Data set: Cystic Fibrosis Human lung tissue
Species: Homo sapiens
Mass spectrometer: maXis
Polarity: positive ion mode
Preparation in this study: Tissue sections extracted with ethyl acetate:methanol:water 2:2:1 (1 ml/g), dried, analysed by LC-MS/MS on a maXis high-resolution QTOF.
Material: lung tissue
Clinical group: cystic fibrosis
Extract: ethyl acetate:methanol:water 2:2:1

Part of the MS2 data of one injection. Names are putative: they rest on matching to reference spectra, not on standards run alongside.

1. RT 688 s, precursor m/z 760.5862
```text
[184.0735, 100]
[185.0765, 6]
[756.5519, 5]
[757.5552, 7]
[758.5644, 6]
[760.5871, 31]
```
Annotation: Ion C42H83NO8P+, likely [M+H]+ of C42H82NO8P; structure open.

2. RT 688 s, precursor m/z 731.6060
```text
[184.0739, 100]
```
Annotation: Ion formula C41H84N2O6P+; adduct and structure open.

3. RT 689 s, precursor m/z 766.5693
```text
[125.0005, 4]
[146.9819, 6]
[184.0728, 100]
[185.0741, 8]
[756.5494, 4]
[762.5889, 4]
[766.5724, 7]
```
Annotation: Ion formula C44H81NO7P+; adduct and structure open.

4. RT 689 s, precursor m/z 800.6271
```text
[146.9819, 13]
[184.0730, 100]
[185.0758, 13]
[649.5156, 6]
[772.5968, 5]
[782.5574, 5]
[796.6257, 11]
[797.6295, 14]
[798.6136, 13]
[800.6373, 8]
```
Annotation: Unknown.

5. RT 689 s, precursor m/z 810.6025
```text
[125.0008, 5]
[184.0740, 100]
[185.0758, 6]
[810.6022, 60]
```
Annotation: Ion C46H85NO8P+, likely [M+H]+ of C46H84NO8P; structure open.

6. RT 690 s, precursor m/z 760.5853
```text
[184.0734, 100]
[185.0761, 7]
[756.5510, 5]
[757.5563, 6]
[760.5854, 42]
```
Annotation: Ion C42H83NO8P+, likely [M+H]+ of C42H82NO8P; structure open.

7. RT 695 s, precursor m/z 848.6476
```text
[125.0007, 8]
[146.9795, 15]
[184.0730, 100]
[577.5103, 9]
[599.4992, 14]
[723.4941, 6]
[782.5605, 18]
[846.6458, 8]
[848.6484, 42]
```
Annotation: Unknown.

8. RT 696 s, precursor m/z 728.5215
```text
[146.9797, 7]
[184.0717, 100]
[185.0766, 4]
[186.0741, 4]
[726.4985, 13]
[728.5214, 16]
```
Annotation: Ion C40H75NO8P+, likely [M+H]+ of C40H74NO8P; structure open. Class: Glycerophospholipids.

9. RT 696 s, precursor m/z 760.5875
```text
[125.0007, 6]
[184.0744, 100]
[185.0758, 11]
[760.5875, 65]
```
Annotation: Ion C42H83NO8P+, likely [M+H]+ of C42H82NO8P; structure open.

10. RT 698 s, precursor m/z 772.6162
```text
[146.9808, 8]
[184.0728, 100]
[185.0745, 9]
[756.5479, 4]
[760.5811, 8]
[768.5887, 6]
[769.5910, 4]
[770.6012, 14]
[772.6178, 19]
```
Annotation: No annotation.

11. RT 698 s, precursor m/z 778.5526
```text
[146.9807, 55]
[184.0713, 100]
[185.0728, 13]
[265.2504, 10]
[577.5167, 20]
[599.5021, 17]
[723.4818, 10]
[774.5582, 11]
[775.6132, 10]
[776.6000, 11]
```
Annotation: Not annotated.

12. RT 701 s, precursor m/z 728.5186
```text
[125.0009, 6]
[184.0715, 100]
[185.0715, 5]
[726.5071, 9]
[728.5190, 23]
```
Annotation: Ion C40H75NO8P+, likely [M+H]+ of C40H74NO8P; structure open.

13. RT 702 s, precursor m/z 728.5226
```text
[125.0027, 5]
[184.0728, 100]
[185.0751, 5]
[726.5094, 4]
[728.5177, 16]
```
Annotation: Fragments are those of a phosphatidylcholine. Mass fits PC 32:3, C40H74NO8P, as [M+H]+.

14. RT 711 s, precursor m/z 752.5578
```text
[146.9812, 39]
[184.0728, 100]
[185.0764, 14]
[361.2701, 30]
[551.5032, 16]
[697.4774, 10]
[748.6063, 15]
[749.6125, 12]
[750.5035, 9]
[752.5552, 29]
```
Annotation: Ion formula C43H79NO7P+; adduct and structure open.
Fragment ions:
  m/z 752.5552 C43H79NO7P+ precursor
  m/z 551.5032 C35H67O4+
  m/z 361.2701 C23H37O3+

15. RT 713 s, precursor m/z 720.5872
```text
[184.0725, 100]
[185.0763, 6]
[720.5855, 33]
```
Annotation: [M+H]+ of PC O-32:0, C40H82NO7P (rule-based lipid annotation).

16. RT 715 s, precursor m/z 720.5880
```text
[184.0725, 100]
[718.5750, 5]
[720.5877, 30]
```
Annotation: Level 3: PC O-32:0 | C40H82NO7P | [M+H]+.

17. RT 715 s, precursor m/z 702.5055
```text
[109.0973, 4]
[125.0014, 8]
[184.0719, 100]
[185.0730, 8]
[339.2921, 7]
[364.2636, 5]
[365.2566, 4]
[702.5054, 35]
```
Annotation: phosphatidylcholine; PC 30:2; C38H72NO8P; [M+H]+.

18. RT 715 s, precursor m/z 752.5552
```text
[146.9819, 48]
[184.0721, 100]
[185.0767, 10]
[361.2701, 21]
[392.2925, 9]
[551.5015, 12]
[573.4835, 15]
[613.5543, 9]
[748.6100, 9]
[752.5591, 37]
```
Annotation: Ion formula C43H79NO7P+; adduct and structure open.
Fragment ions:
  m/z 752.5591 C43H79NO7P+ precursor
  m/z 613.5543 C41H73O3+
  m/z 551.5015 C35H67O4+
  m/z 361.2701 C23H37O3+

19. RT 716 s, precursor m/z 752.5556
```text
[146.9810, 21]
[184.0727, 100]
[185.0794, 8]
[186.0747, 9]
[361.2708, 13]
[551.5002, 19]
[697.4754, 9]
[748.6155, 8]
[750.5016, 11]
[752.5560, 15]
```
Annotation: Ion formula C43H79NO7P+; adduct and structure open.
Fragment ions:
  m/z 752.5560 C43H79NO7P+ precursor
  m/z 551.5002 C35H67O4+
  m/z 361.2708 C23H37O3+

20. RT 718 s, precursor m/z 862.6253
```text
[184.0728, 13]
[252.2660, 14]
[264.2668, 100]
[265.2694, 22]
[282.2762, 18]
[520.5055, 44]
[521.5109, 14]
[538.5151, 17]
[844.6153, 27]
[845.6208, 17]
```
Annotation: Tentative: Hex2Cer 18:1;O2/16:0 (C46H87NO13, [M+H]+).
Fragment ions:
  m/z 844.6153 C46H86NO12+ (loss of H2O)
  m/z 538.5151 C34H68NO3+
  m/z 282.2762 C18H36NO+
  m/z 264.2668 C18H34N+
  m/z 252.2660 C17H34N+

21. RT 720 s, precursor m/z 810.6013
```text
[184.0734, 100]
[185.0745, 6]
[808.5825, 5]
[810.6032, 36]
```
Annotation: [M+H]+ of PC 38:4, C46H84NO8P (rule-based lipid annotation). Sum composition; the individual chains are not resolved.

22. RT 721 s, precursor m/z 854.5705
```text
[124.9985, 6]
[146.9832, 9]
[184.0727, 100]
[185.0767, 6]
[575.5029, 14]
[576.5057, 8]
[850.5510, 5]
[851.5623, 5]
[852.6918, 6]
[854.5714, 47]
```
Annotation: Lipid PC 42:10 (C50H80NO8P, [M+H]+); chains and positions are not fixed.
Fragment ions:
  m/z 576.5057 C33H71NO4P+
  m/z 575.5029 C37H67O4+

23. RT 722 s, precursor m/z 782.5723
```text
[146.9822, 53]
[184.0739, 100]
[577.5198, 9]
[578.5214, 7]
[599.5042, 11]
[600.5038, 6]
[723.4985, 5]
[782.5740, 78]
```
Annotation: Ion formula C42H82NNaO8P+; adduct and structure open.
Fragment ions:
  m/z 782.5740 C42H82NNaO8P+ precursor
  m/z 723.4985 C39H73NaO8P+ (loss of C3H9N)
  m/z 600.5038 C33H72NNaO4P+

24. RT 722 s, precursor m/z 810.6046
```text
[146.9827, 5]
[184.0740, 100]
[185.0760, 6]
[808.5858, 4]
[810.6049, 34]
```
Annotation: Ion C46H85NO8P+, likely [M+H]+ of C46H84NO8P; structure open.

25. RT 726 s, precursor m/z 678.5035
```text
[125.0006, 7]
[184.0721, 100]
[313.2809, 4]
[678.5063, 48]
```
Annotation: Ion C36H73NO8P+, likely [M+H]+ of C36H72NO8P; structure open. Class: Glycerophospholipids.

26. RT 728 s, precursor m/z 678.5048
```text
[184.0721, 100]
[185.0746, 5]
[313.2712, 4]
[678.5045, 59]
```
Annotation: phosphatidylcholine; PC 28:0; C36H72NO8P; [M+H]+.
Fragment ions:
  m/z 678.5045 C36H73NO8P+ precursor
  m/z 313.2712 C19H37O3+

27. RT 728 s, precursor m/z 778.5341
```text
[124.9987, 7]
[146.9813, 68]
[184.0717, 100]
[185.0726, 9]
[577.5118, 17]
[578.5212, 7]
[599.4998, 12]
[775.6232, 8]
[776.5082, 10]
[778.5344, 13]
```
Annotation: Ion C44H77NO8P+, likely [M+H]+ of C44H76NO8P; structure open. Class: Glycerophospholipids.

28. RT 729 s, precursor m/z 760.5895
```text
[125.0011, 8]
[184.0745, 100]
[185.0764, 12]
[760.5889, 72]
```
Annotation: Ion C42H83NO8P+, likely [M+H]+ of C42H82NO8P; structure open.

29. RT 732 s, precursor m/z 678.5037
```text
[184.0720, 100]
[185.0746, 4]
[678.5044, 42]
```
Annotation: PC 28:0, C36H72NO8P, [M+H]+; phosphatidylcholine by its class-specific fragments.

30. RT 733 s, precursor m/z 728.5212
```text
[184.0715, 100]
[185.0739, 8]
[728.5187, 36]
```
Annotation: Ion C40H75NO8P+, likely [M+H]+ of C40H74NO8P; structure open.

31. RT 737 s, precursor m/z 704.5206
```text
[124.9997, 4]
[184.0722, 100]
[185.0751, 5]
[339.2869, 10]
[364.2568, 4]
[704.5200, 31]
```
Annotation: Ion C38H75NO8P+, likely [M+H]+ of C38H74NO8P; structure open.
Fragment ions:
  m/z 704.5200 C38H75NO8P+ precursor
  m/z 339.2869 C21H39O3+

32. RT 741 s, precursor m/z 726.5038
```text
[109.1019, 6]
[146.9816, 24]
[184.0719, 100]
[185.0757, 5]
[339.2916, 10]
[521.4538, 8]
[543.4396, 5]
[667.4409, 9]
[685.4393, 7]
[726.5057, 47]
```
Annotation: Ion formula C38H74NNaO8P+; adduct and structure open.
Fragment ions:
  m/z 726.5057 C38H74NNaO8P+ precursor
  m/z 109.1019 C8H13+

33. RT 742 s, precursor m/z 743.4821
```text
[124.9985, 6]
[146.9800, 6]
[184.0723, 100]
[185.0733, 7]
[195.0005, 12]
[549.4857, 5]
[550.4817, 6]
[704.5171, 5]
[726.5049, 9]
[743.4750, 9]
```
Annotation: Unassigned.

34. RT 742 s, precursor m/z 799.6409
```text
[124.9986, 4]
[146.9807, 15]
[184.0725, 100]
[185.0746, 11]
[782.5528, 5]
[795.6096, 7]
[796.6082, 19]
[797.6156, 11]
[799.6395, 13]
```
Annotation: No annotation.

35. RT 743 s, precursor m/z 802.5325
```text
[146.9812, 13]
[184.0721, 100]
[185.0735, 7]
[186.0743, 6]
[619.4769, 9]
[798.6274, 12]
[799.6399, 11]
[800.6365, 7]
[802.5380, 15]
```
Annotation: Ion formula C44H78NNaO8P+; adduct and structure open. Another ion of the same compound would help confirm this.

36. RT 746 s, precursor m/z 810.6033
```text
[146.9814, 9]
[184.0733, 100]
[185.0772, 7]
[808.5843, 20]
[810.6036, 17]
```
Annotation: Ion C46H85NO8P+, likely [M+H]+ of C46H84NO8P; structure open. Class: Glycerophospholipids.

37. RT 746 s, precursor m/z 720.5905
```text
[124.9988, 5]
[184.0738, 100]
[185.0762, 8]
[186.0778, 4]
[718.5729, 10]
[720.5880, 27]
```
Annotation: Lipid: PC O-32:0 (C40H82NO7P, [M+H]+).

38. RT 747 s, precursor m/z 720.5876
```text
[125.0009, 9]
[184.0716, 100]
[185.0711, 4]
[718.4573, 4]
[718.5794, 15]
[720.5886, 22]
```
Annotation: [M+H]+ of PC O-32:0, C40H82NO7P (rule-based lipid annotation).
